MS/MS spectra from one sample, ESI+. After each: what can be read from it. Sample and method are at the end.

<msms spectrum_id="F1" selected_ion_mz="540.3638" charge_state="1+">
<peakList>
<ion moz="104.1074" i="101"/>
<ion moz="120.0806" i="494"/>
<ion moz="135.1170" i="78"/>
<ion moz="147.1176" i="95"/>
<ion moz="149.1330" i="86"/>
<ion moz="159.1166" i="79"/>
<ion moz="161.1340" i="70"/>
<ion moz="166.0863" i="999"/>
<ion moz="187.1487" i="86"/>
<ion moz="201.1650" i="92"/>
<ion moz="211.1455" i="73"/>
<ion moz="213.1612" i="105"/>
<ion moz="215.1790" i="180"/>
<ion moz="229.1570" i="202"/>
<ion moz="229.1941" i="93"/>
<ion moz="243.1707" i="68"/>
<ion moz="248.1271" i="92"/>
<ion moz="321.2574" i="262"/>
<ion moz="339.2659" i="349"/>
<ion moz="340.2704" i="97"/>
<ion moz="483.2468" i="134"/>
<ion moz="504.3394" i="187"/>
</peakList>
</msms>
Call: Neutral formula C33H49NO5 ([M+H]+); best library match Phe-DCA, SMILES CC(CCC(=O)NC(Cc1ccccc1)C(=O)O)C1CCC2C3CCC4CC(O)CCC4(C)C3CC(O)C12C. Could also be Phenylalanine conjugated chenodeoxycholic acid (CC(CCC(=O)NC(Cc1ccccc1)C(=O)O)C1CCC2C3C(O)CC4CC(O)CCC4(C)C3CCC12C). Observed at 390 s.
Fragment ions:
120.0806 C8H10N+
135.1170 C10H15+
147.1176 C11H15+
149.1330 C11H17+
159.1166 C12H15+
166.0863 C9H12NO2+
187.1487 C14H19+
215.1790 C16H23+
229.1941 C17H25+
248.1271 C14H18NO3+
321.2574 C24H33+

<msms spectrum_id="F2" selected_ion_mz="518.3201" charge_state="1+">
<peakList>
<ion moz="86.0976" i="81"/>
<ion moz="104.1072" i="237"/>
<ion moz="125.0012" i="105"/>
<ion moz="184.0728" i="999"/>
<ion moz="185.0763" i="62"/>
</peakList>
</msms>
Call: Fragments are those of a lysophosphatidylcholine. Mass fits LPC 18:3, C26H48NO7P, as [M+H]+. Double-bond position and branching are not determined. Observed at 368 s.
Fragment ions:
104.1072 C5H14NO+
184.0728 C5H15NO4P+

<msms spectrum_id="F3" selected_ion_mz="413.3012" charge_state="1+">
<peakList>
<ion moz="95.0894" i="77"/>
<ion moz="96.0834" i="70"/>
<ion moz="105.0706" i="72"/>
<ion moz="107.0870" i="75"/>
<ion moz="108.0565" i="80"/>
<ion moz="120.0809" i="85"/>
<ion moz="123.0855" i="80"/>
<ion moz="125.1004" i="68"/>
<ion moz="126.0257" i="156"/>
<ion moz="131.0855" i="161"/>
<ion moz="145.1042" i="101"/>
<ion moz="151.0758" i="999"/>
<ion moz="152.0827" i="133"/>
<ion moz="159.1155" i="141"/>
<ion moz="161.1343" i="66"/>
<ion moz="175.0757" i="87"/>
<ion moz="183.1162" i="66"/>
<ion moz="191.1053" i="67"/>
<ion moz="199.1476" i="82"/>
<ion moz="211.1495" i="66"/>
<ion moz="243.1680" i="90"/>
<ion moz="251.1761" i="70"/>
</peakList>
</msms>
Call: Composition C27H41O3+; not identified further. Observed at 277 s.
Fragment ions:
105.0706 C8H9+
131.0855 C10H11+
151.0758 C9H11O2+
152.0827 C9H12O2+•
175.0757 C11H11O2+
183.1162 C14H15+
199.1476 C15H19+
Ranked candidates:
Calcipotriol, C=C1C(=CC=C2CCCC3(C)C2CCC3C(C)C=CC(O)C2CC2)CC(O)CC1O as [M+H]+ 0.27
C=C1C(=CC=C2CCCC3(C)C2CCC3C(C)C=CCC(C)(O)CO)CC(O)CC1O as [M+H-H2O]+ 0.06
CC(C=CC(O)C1CC1)C1CCC2C1(C)CCCC21C2CC3=C(CC(O)CC3O)C21 as [M+H]+ 0.06
other 0.61

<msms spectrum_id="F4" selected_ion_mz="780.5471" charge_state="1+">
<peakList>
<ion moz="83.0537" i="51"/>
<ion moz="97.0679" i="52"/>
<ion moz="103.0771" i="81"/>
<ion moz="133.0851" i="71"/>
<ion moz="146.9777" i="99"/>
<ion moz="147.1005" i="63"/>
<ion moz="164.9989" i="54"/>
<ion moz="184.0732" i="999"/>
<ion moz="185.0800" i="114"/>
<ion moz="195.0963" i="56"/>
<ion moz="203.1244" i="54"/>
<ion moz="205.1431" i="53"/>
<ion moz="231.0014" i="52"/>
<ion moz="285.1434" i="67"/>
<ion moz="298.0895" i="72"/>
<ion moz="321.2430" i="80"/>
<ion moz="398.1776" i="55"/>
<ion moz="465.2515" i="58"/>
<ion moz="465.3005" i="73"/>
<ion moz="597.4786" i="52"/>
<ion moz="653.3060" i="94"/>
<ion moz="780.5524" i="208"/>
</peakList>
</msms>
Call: C44H79NO8P+; most likely C44H78NO8P as [M+H]+. No structure assigned. Class: Glycerophospholipids. Observed at 458 s.
Fragment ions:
147.1005 C7H15O3+
184.0732 C5H15NO4P+
185.0800 C9H13O4+
205.1431 C10H21O4+
321.2430 C20H33O3+
780.5524 C44H79NO8P+ (precursor)

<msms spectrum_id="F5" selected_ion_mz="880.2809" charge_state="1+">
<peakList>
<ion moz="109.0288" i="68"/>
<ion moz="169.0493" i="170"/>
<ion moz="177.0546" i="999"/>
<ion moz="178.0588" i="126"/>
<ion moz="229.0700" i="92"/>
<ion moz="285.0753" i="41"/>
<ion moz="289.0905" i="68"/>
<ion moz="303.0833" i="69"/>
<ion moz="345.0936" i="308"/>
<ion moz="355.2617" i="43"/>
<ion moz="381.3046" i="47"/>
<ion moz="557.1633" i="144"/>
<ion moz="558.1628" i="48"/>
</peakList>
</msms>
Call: COc1cc(C=CC(=O)OCC2OC(COC(C)=O)(OC3OC(COC(C)=O)C(OC(C)=O)C(O)C3OC(C)=O)C(OC(=O)C=Cc3ccc(O)c(OC)c3)C2O)ccc1O or a close isomer (C40H46O21, [M+NH4]+). Class: Carboxylic acids and derivatives. Observed at 320 s.
Fragment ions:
109.0288 C6H5O2+
169.0493 C8H9O4+
177.0546 C10H9O3+
229.0700 C10H13O6+
285.0753 C16H13O5+
289.0905 C12H17O8+
355.2617 C24H35O2+
557.1633 C28H29O12+
Ranked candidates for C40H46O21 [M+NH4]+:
COc1cc(C=CC(=O)OCC2OC(COC(C)=O)(OC3OC(COC(C)=O)C(OC(C)=O)C(O)C3OC(C)=O)C(OC(=O)C=Cc3ccc(O)c(OC)c3)C2O)ccc1O 0.41
COc1cc(C=CC(=O)OCC2OC(COC(C)=O)(OC3OC(COC(C)=O)C(O)C(OC(C)=O)C3OC(C)=O)C(OC(=O)C=Cc3ccc(O)c(OC)c3)C2O)ccc1O 0.23
COc1cc(C=CC(=O)OCC2OC(COC(C)=O)(OC3OC(COC(C)=O)C(OC(C)=O)C(OC(C)=O)C3O)C(OC(=O)C=Cc3ccc(O)c(OC)c3)C2O)ccc1O 0.17
other 0.19

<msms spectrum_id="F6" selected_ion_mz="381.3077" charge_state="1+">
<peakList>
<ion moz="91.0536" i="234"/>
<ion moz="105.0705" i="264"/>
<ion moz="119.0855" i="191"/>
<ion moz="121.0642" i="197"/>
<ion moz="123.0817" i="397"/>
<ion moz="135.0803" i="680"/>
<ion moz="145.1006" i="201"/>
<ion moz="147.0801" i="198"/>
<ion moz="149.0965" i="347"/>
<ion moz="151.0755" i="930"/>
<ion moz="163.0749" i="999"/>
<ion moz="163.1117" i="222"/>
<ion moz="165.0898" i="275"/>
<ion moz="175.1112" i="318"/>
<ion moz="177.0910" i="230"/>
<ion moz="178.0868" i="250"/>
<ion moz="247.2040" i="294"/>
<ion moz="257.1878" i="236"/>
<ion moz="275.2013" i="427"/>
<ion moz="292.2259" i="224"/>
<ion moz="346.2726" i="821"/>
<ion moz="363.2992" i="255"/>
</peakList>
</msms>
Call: Best ion formula, uncertain: C22H41N2O3+. Observed at 320 s.
Fragment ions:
91.0536 C7H7+
105.0705 C8H9+
119.0855 C9H11+
121.0642 C8H9O+
135.0803 C9H11O+
145.1006 C11H13+
147.0801 C10H11O+
149.0965 C10H13O+
151.0755 C9H11O2+
163.0749 C10H11O2+
163.1117 C11H15O+
175.1112 C12H15O+
177.0910 C11H13O2+
178.0868 C10H12NO2+
292.2259 C18H30NO2+ (loss of C4H11NO)
346.2726 C22H36NO2+ (loss of H2O + NH3)
363.2992 C22H39N2O2+ (loss of H2O)

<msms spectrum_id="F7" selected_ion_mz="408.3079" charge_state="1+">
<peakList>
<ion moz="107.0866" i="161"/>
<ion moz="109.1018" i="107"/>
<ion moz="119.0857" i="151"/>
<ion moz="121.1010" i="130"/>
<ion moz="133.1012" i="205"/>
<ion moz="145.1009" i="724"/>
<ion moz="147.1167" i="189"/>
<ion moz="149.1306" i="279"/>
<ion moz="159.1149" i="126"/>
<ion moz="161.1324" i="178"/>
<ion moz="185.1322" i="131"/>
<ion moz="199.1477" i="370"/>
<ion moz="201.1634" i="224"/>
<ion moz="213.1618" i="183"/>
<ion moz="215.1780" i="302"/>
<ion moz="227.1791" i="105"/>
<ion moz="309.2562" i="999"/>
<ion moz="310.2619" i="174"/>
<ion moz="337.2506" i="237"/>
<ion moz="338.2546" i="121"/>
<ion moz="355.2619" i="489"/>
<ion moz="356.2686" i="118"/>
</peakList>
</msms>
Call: [M+NH4]+ of C24H38O4. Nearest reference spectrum 12-Ketolithocholic acid, O=C(O)CCC(C)C1CCC2C3CCC4CC(O)CCC4(C)C3CC(=O)C12C; the fit is partial, so an isomer is as likely. Observed at 355 s.
Fragment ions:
109.1018 C8H13+
119.0857 C9H11+
121.1010 C9H13+
133.1012 C10H13+
145.1009 C11H13+
147.1167 C11H15+
161.1324 C12H17+
185.1322 C14H17+
199.1477 C15H19+
201.1634 C15H21+
309.2562 C23H33+ (loss of CH9NO4)
355.2619 C24H35O2+ (loss of 2 H2O + NH3)

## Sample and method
Organism: Mus musculus
Mass spectrometer: maXis 4G
Extract: methanol-water (7:3)
Material: feces
Treatment: vehicle
Title: Bile acids gavage experiment
Repository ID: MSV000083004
